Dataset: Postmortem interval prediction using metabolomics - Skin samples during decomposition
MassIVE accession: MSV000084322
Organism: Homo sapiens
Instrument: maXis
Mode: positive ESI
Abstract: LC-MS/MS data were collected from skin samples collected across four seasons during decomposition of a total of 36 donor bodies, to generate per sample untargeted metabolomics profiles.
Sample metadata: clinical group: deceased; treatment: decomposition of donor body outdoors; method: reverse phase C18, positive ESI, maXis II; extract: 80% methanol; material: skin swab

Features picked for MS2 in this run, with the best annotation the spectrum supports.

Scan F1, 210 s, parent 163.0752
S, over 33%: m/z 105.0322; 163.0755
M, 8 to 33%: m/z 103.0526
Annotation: Ion formula C10H11O2+; adduct and structure open. May be an in-source fragment. (p = 1.00).
Peak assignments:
103.0526 = C8H7+ (C2H4O2 lost)
105.0322 = C7H5O+ (C3H6O lost)
163.0755 = precursor

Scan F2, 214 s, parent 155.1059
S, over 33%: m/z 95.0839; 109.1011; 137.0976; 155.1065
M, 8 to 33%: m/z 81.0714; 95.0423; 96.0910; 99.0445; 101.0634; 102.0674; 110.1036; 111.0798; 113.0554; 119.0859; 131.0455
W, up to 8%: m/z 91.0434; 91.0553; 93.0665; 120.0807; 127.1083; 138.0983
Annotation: Precursor ion composition C9H15O2+; no structure assigned.
Peak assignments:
81.0714 = C6H9+ (C3H6O2 lost)
91.0553 = C7H7+ (C2H8O2 lost)
95.0839 = C7H11+ (C2H4O2 lost)
99.0445 = C5H7O2+ (C4H8 lost)
109.1011 = C8H13+ (CH2O2 lost)
111.0798 = C7H11O+ (C2H4O lost)
119.0859 = C9H11+ (2 H2O lost)
137.0976 = C9H13O+ (H2O lost)
155.1065 = precursor

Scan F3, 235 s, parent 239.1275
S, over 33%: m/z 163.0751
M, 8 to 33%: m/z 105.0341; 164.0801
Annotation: Likely formula C13H18O4 ([M+H]+, ion C13H19O4+). Likely class: Benzene and substituted derivatives. (p = 1.00).
Peak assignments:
105.0341 = C7H5O+
163.0751 = C10H11O2+ (C3H8O2 lost)
Possible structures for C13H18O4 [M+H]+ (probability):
1-(2-hydroxypropoxy)propan-2-yl benzoate, CC(O)COCC(C)OC(=O)c1ccccc1, p=0.30
3-(3-hydroxypropoxy)propyl benzoate, O=C(OCCCOCCCO)c1ccccc1, p=0.12
2-(2-hydroxypropoxy)propyl benzoate, CC(O)COC(C)COC(=O)c1ccccc1, p=0.06
1-(1-hydroxypropan-2-yloxy)propan-2-yl benzoate, CC(CO)OCC(C)OC(=O)c1ccccc1, p=0.06
2-(1-hydroxypropan-2-yloxy)propyl benzoate, CC(CO)OC(C)COC(=O)c1ccccc1, p=0.03
something else, p=0.43

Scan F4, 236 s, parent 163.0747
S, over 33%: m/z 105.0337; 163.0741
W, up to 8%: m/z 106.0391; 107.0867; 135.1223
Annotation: Ion formula C10H11O2+; adduct and structure open. May be an in-source fragment. (p = 1.00).
Peak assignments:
105.0337 = C7H5O+ (C3H6O lost)
163.0741 = precursor

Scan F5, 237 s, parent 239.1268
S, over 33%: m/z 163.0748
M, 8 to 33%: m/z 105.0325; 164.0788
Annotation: Likely formula C13H18O4 ([M+H]+, ion C13H19O4+). (p = 1.00).
Peak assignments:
105.0325 = C7H5O+
163.0748 = C10H11O2+ (C3H8O2 lost)
Possible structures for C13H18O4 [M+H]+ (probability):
1-(2-hydroxypropoxy)propan-2-yl benzoate, CC(O)COCC(C)OC(=O)c1ccccc1, p=0.30
3-(3-hydroxypropoxy)propyl benzoate, O=C(OCCCOCCCO)c1ccccc1, p=0.12
2-(2-hydroxypropoxy)propyl benzoate, CC(O)COC(C)COC(=O)c1ccccc1, p=0.06
1-(1-hydroxypropan-2-yloxy)propan-2-yl benzoate, CC(CO)OCC(C)OC(=O)c1ccccc1, p=0.06
2-(1-hydroxypropan-2-yloxy)propyl benzoate, CC(CO)OC(C)COC(=O)c1ccccc1, p=0.03
something else, p=0.43

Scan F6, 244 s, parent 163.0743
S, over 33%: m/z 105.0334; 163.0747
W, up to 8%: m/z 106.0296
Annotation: Ion formula C10H11O2+; adduct and structure open. May be an in-source fragment. (p = 0.92).
Peak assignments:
105.0334 = C7H5O+ (C3H6O lost)
163.0747 = precursor

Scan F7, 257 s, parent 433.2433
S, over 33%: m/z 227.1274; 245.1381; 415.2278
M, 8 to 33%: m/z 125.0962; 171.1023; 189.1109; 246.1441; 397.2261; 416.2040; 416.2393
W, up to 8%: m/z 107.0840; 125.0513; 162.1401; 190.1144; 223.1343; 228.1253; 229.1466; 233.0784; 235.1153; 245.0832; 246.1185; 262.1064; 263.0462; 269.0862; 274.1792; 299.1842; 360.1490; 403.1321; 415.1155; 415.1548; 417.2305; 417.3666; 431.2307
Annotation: Ion formula probably C21H37O9+.
Peak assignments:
107.0840 = C8H11+
125.0962 = C8H13O+
171.1023 = C9H15O3+
189.1109 = C9H17O4+
227.1274 = C12H19O4+
233.0784 = C13H13O4+
245.1381 = C12H21O5+
397.2261 = C21H33O7+ (2 H2O lost)

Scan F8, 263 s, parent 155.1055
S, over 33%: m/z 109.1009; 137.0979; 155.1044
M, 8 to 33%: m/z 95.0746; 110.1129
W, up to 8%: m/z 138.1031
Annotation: Likely formula C9H14O2 ([M+H]+, ion C9H15O2+). (p = 0.84).
Peak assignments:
109.1009 = C8H13+ (CH2O2 lost)
137.0979 = C9H13O+ (H2O lost)
Possible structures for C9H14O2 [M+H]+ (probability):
2,6-dimethylcyclohex-3-ene-1-carboxylic acid, CC1C=CCC(C)C1C(=O)O, p=0.15
5-methyl-3-prop-2-enyloxan-2-one, C=CCC1CC(C)COC1=O, p=0.03
something else, p=0.82

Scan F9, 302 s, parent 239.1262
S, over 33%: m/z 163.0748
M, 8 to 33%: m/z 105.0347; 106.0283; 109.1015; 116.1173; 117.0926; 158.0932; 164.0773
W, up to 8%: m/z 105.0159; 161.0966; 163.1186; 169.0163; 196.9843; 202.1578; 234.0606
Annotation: Likely formula C13H18O4 ([M+H]+, ion C13H19O4+). Likely class: Benzene and substituted derivatives. (p = 0.94).
Peak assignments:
105.0347 = C7H5O+
109.1015 = C8H13+
117.0926 = C6H13O2+
161.0966 = C11H13O+ (C2H6O3 lost)
163.0748 = C10H11O2+ (C3H8O2 lost)
Possible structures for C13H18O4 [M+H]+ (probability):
1-(2-hydroxypropoxy)propan-2-yl benzoate, CC(O)COCC(C)OC(=O)c1ccccc1, p=0.30
3-(3-hydroxypropoxy)propyl benzoate, O=C(OCCCOCCCO)c1ccccc1, p=0.12
2-(2-hydroxypropoxy)propyl benzoate, CC(O)COC(C)COC(=O)c1ccccc1, p=0.06
1-(1-hydroxypropan-2-yloxy)propan-2-yl benzoate, CC(CO)OCC(C)OC(=O)c1ccccc1, p=0.06
2-(1-hydroxypropan-2-yloxy)propyl benzoate, CC(CO)OC(C)COC(=O)c1ccccc1, p=0.03
something else, p=0.43

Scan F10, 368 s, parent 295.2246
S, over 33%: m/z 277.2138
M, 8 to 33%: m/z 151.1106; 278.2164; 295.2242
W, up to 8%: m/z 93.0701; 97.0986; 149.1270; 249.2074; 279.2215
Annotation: Likely formula C18H30O3 ([M+H]+, ion C18H31O3+). (p = 0.89).
Peak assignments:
93.0701 = C7H9+
151.1106 = C10H15O+
277.2138 = C18H29O2+ (H2O lost)
295.2242 = precursor

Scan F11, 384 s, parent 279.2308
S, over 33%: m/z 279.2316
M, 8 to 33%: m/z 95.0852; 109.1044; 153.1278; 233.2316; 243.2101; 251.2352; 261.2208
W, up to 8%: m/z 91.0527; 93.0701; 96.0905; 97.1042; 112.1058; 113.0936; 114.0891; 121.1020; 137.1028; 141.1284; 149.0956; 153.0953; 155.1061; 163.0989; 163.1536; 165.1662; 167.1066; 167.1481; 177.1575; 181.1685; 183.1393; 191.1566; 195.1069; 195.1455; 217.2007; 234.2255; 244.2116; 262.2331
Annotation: Ion formula C18H31O2+; adduct and structure open. (p = 0.97).
Peak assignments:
91.0527 = C7H7+
93.0701 = C7H9+
95.0852 = C7H11+
121.1020 = C9H13+
141.1284 = C9H17O+
149.0956 = C10H13O+
153.1278 = C10H17O+
155.1061 = C9H15O2+
167.1066 = C10H15O2+
183.1393 = C11H19O2+ (C7H12 lost)
243.2101 = C18H27+ (2 H2O lost)
251.2352 = C17H31O+ (CO lost)
261.2208 = C18H29O+ (H2O lost)
279.2316 = precursor

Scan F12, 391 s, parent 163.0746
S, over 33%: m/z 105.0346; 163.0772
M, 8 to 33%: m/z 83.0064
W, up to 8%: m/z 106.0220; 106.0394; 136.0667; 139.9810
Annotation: Ion formula C10H11O2+; adduct and structure open. (p = 1.00).
Peak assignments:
105.0346 = C7H5O+ (C3H6O lost)
163.0772 = precursor
Possible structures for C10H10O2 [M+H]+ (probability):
Allyl benzoate, C=CCOC(=O)c1ccccc1, p=0.29
Benzoylacetone, CC(=O)CC(=O)c1ccccc1, p=0.17
something else, p=0.54

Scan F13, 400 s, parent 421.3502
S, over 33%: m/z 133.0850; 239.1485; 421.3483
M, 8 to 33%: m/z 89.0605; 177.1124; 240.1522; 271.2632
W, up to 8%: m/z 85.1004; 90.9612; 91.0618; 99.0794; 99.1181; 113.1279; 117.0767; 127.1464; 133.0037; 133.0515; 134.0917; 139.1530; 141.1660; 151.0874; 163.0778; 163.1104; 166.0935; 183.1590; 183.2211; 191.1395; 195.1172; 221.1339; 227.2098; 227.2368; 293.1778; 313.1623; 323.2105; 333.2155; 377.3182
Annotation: Likely formula C23H48O6 ([M+H]+, ion C23H49O6+). Likely class: Organooxygen compounds. (p = 0.91).
Peak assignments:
85.1004 = C6H13+
99.0794 = C6H11O+
99.1181 = C7H15+
127.1464 = C9H19+
163.1104 = C11H15O+
227.2368 = C15H31O+
239.1485 = C10H23O6+
271.2632 = C17H35O2+
421.3483 = precursor
Possible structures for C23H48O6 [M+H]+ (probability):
2-[2-[2-[2-(2-tridecoxyethoxy)ethoxy]ethoxy]ethoxy]ethanol, CCCCCCCCCCCCCOCCOCCOCCOCCOCCO, p=0.46
CC(C)CC(C)CC(C)CC(C)COCCOCCOCCOCCOCCO, p=0.04
CC(C)CC(C)CCCC(C)CCOCCOCCOCCOCCOCCO, p=0.03
something else, p=0.47

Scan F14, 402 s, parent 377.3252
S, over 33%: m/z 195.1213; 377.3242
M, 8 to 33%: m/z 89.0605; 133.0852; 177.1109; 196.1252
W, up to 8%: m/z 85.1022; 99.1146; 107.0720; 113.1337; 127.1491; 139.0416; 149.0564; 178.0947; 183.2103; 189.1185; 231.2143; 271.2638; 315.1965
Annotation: Likely formula C21H44O5 ([M+H]+, ion C21H45O5+). Likely class: Organooxygen compounds. (p = 0.93).
Peak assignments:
85.1022 = C6H13+
107.0720 = C4H11O3+
113.1337 = C8H17+
127.1491 = C9H19+
183.2103 = C13H27+
195.1213 = C8H19O5+
271.2638 = C17H35O2+
377.3242 = precursor
Possible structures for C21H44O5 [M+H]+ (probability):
2-[2-[2-(2-tridecoxyethoxy)ethoxy]ethoxy]ethanol, CCCCCCCCCCCCCOCCOCCOCCOCCO, p=0.43
2-[2-[2-[2-(11-methyldodecoxy)ethoxy]ethoxy]ethoxy]ethanol, CC(C)CCCCCCCCCCOCCOCCOCCOCCO, p=0.05
something else, p=0.52

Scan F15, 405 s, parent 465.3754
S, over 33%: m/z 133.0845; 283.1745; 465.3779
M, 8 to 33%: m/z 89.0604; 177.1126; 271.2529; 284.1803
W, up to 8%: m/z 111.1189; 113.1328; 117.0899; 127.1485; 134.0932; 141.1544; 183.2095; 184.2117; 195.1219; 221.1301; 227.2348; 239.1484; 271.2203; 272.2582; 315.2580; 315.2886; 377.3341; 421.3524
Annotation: Likely formula C25H52O7 ([M+H]+, ion C25H53O7+). (p = 0.96).
Peak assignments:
113.1328 = C8H17+
127.1485 = C9H19+
183.2095 = C13H27+
195.1219 = C8H19O5+
227.2348 = C15H31O+
239.1484 = C10H23O6+
283.1745 = C12H27O7+
315.2886 = C19H39O3+
421.3524 = C23H49O6+ (C2H4O lost)
465.3779 = precursor
Possible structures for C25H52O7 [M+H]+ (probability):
CCCCCCCCCCCCCOCCOCCOCCOCCOCCOCCO, p=0.34
CC(C)CCCCCCCCCCOCCOCCOCCOCCOCCOCCO, p=0.13
something else, p=0.53

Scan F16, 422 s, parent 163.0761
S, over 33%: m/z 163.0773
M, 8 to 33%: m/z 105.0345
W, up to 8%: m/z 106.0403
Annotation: Ion formula C10H11O2+; adduct and structure open. (p = 1.00).
Peak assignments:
105.0345 = C7H5O+ (C3H6O lost)
163.0773 = precursor
Possible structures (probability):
Allyl benzoate, C=CCOC(=O)c1ccccc1 as [M+H]+, p=0.38
Benzoylacetone, CC(=O)CC(=O)c1ccccc1 as [M+H]+, p=0.11
3-hydroxypropyl benzoate, O=C(OCCCO)c1ccccc1 as [M+H-H2O]+, p=0.06
something else, p=0.45

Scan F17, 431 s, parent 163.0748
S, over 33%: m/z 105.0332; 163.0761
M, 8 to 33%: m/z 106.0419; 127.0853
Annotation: Likely formula C10H10O2 ([M+H]+, ion C10H11O2+). (p = 0.93).
Peak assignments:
105.0332 = C7H5O+ (C3H6O lost)
163.0761 = precursor
Possible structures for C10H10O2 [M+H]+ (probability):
Benzoylacetone, CC(=O)CC(=O)c1ccccc1, p=0.38
Allyl benzoate, C=CCOC(=O)c1ccccc1, p=0.16
1-(7-methoxycyclohepta-1,3,4,6-tetraen-1-yl)ethanone, COC1=CC=C=CC=C1C(C)=O, p=0.08
something else, p=0.38

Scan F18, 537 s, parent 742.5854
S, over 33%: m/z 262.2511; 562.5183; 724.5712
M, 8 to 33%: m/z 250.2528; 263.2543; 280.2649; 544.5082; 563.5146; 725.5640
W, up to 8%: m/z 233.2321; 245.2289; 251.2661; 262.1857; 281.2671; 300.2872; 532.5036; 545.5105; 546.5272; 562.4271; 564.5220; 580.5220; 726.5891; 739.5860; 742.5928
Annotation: Likely formula C42H79NO9 ([M+H]+, ion C42H80NO9+). (p = 0.96).
Peak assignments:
245.2289 = C18H29+
250.2528 = C17H32N+
262.2511 = C18H32N+
280.2649 = C18H34NO+
300.2872 = C18H38NO2+
532.5036 = C35H66NO2+
544.5082 = C36H66NO2+
546.5272 = C36H68NO2+
562.5183 = C36H68NO3+
563.5146 = C40H67O+
724.5712 = C42H78NO8+ (H2O lost)
725.5640 = C42H77O9+ (NH3 lost)

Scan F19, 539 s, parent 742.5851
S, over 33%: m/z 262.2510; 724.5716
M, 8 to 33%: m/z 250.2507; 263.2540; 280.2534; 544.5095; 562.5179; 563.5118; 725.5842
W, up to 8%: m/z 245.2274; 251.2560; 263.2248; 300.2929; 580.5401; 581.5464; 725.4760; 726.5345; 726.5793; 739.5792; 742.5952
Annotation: Likely formula C42H79NO9 ([M+H]+, ion C42H80NO9+). Likely class: Sphingolipids. (p = 0.94).
Peak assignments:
245.2274 = C18H29+
250.2507 = C17H32N+
262.2510 = C18H32N+
300.2929 = C18H38NO2+
544.5095 = C36H66NO2+
562.5179 = C36H68NO3+
724.5716 = C42H78NO8+ (H2O lost)
